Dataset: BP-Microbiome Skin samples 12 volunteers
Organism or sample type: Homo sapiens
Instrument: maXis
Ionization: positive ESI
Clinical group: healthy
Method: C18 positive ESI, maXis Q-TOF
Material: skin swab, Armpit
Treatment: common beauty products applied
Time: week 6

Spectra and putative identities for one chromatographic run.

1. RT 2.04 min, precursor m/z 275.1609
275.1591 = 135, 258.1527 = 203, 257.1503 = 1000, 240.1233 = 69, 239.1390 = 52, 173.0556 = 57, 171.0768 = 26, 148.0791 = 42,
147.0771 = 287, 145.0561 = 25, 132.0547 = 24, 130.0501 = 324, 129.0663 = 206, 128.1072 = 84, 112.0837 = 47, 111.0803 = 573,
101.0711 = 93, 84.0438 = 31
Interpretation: Likely formula C12H22N2O5 ([M+H]+, ion C12H23N2O5+). Class: Carboxylic acids and derivatives.
Peaks:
  101.0711 C4H9N2O+
  111.0803 C7H11O+
  128.1072 C7H14NO+
  129.0663 C5H9N2O2+
  130.0501 C5H8NO3+
  147.0771 C5H11N2O3+
  173.0556 C6H9N2O4+
  239.1390 C12H19N2O3+ loss of 2 H2O
  240.1233 C12H18NO4+ loss of H2O + NH3
  257.1503 C12H21N2O4+ loss of H2O
  275.1591 C12H23N2O5+ precursor
Chance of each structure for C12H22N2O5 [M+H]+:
  0.30 N(2)-(3-hydroxy-3-methylhexanoyl)-glutamine, CCCC(C)(O)CC(=O)NC(CCC(N)=O)C(=O)O
  0.03 5-amino-2-(3-hydroxyheptanoylamino)-5-oxopentanoic acid, CCCCC(O)CC(=O)NC(CCC(N)=O)C(=O)O (in silico)
  0.67 other

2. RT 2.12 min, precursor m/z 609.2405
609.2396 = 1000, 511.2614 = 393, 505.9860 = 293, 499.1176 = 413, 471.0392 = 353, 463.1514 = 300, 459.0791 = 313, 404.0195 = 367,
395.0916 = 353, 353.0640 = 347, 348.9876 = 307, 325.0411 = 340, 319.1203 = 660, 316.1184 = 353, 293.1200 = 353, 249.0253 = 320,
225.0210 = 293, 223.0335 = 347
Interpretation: Ion C33H35F2N2O7+; neutral C33H34F2N2O7, RDBE 17; structure open.
Peaks:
  511.2614 C32H35N2O4+ loss of CF2O3
  609.2396 C33H35F2N2O7+ precursor

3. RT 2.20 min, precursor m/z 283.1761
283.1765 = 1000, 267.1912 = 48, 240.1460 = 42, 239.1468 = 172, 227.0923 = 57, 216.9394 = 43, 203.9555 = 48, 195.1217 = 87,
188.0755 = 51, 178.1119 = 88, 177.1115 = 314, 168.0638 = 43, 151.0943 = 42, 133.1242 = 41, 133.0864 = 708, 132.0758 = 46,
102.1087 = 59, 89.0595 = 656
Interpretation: Best structure, with high confidence: Hexaethylene glycol, OCCOCCOCCOCCOCCOCCO (C12H26O7, [M+H]+). Class: Organooxygen compounds.
Peaks:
  89.0595 C4H9O2+
  133.0864 C6H13O3+
  177.1115 C8H17O4+
  195.1217 C8H19O5+ loss of C4H8O2
  239.1468 C10H23O6+ loss of C2H4O
  283.1765 C12H27O7+ precursor
Chance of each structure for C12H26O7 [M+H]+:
  0.91 Hexaethylene glycol, OCCOCCOCCOCCOCCOCCO
  0.09 other

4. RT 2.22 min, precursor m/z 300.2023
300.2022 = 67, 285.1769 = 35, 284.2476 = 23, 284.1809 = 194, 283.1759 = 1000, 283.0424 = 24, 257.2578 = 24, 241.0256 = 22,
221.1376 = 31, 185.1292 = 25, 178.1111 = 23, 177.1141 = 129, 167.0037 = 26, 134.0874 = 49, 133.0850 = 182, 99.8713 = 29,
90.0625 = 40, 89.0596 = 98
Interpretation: The ion is C12H30NO7+. Another ion of the same compound would help confirm this.
Peaks:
  89.0596 C4H9O2+
  133.0850 C6H13O3+
  283.1759 C12H27O7+ loss of NH3
  300.2022 C12H30NO7+ precursor

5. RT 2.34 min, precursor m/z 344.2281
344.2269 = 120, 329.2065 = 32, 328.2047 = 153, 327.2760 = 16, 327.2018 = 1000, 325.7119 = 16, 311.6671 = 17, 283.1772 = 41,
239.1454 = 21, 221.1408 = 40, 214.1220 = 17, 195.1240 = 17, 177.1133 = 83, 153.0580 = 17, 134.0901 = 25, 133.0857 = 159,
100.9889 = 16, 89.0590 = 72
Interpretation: Best structure, with high confidence: heptaethylene glycol, OCCOCCOCCOCCOCCOCCOCCO (C14H30O8, [M+NH4]+). Class: Organooxygen compounds.
Peaks:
  89.0590 C4H9O2+
  133.0857 C6H13O3+
  177.1133 C8H17O4+
  283.1772 C12H27O7+ loss of C2H7NO
  327.2018 C14H31O8+ loss of NH3
  344.2269 C14H34NO8+ precursor
Chance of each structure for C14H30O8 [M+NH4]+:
  0.95 heptaethylene glycol, OCCOCCOCCOCCOCCOCCOCCO
  0.05 other

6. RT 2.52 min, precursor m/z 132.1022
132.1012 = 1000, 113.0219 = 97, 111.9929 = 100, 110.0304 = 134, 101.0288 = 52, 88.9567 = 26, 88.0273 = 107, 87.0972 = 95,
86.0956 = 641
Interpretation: Likely formula C6H13NO2 ([M+H]+, ion C6H14NO2+). Class: Carboxylic acids and derivatives.
Peaks:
  86.0956 C5H12N+ loss of CH2O2
  132.1012 C6H14NO2+ precursor
Chance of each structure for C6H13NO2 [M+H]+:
  0.34 Leucine, CC(C)CC(N)C(=O)O
  0.04 Isoleucine, CCC(C)C(N)C(=O)O
  0.62 other

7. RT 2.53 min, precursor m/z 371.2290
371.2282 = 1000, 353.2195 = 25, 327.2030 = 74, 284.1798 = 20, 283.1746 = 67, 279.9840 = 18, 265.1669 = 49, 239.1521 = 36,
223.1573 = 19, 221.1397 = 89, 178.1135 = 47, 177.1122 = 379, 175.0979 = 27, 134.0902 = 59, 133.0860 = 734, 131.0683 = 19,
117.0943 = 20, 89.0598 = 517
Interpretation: The ion is C16H35O9+. Class: Organooxygen compounds.
Peaks:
  89.0598 C4H9O2+
  133.0860 C6H13O3+
  177.1122 C8H17O4+
  221.1397 C10H21O5+
  283.1746 C12H27O7+ loss of C4H8O2
  327.2030 C14H31O8+ loss of C2H4O
  371.2282 C16H35O9+ precursor

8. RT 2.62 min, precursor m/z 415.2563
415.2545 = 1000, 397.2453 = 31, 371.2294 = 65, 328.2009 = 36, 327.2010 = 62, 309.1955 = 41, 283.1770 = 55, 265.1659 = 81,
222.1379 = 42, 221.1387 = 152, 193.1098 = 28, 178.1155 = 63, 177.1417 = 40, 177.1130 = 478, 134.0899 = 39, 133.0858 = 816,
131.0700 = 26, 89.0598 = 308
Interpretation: Putatively Nonaethylene glycol (C18H38O10, [M+H]+): OCCOCCOCCOCCOCCOCCOCCOCCOCCO No standard was run, so an isomer is possible. Class: Organic oxygen compounds / Organooxygen compounds.
Peaks:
  89.0598 C4H9O2+
  131.0700 C6H11O3+
  133.0858 C6H13O3+
  177.1130 C8H17O4+
  221.1387 C10H21O5+
  265.1659 C12H25O6+
  283.1770 C12H27O7+
  327.2010 C14H31O8+ loss of C4H8O2
  371.2294 C16H35O9+ loss of C2H4O
  397.2453 C18H37O9+ loss of H2O
  415.2545 C18H39O10+ precursor

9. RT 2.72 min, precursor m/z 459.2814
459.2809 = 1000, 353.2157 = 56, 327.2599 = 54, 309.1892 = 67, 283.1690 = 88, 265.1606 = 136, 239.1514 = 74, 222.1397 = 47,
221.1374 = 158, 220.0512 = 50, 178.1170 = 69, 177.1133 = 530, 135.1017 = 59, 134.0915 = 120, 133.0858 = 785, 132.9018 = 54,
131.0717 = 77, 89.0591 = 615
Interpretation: [M+H]+ of C20H42O11. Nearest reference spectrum decaethylene glycol, OCCOCCOCCOCCOCCOCCOCCOCCOCCOCCO; the fit is partial, so an isomer is as likely. Compound class: Organic oxygen compounds > Organooxygen compounds.
Peaks:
  89.0591 C4H9O2+
  133.0858 C6H13O3+
  135.1017 C6H15O3+
  177.1133 C8H17O4+
  221.1374 C10H21O5+
  309.1892 C14H29O7+
  353.2157 C16H33O8+
  459.2809 C20H43O11+ precursor

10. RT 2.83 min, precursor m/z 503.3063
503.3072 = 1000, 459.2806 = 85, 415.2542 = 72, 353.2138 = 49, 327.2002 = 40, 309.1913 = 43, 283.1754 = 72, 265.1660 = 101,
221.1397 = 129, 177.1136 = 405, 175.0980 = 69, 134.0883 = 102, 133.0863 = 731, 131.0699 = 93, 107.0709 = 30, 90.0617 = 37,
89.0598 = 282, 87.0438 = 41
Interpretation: Best structure, with high confidence: undecaethylene glycol, OCCOCCOCCOCCOCCOCCOCCOCCOCCOCCOCCO (C22H46O12, [M+H]+). Class: Organooxygen compounds.
Peaks:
  87.0438 C4H7O2+
  89.0598 C4H9O2+
  107.0709 C4H11O3+
  131.0699 C6H11O3+
  133.0863 C6H13O3+
  221.1397 C10H21O5+
  265.1660 C12H25O6+
  283.1754 C12H27O7+
  309.1913 C14H29O7+
  327.2002 C14H31O8+
  353.2138 C16H33O8+
  415.2542 C18H39O10+ loss of C4H8O2
  459.2806 C20H43O11+ loss of C2H4O
  503.3072 C22H47O12+ precursor
Chance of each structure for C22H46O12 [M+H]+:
  0.94 undecaethylene glycol, OCCOCCOCCOCCOCCOCCOCCOCCOCCOCCOCCO
  0.06 other

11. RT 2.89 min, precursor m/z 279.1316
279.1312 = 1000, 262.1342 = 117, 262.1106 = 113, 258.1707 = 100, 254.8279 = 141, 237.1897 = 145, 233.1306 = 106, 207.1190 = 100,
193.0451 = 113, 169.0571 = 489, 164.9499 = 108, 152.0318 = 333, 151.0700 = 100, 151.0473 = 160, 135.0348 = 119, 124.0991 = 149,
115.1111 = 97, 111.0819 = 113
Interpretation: Likely formula C12H20N2O4 ([M+Na]+, ion C12H20N2NaO4+). Class: Carboxylic acids and derivatives. Another ion of the same compound would help confirm this.
Peaks:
  115.1111 C7H15O+
  151.0473 C5H8N2NaO2+
  151.0700 C4H11N2O4+
  152.0318 C5H7NNaO3+
  169.0571 C5H10N2NaO3+
  193.0451 C8H10NaO4+ loss of C4H10N2
  279.1312 C12H20N2NaO4+ precursor

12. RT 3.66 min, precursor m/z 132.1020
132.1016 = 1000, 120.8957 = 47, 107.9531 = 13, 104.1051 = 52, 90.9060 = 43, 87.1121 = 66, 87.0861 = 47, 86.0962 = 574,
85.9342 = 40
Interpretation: Likely formula C6H13NO2 ([M+H]+, ion C6H14NO2+). Class: Carboxylic acids and derivatives.
Peaks:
  86.0962 C5H12N+ loss of CH2O2
  132.1016 C6H14NO2+ precursor
Chance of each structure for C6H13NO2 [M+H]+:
  0.18 Isoleucine, CCC(C)C(N)C(=O)O
  0.05 Leucine, CC(C)CC(N)C(=O)O
  0.77 other
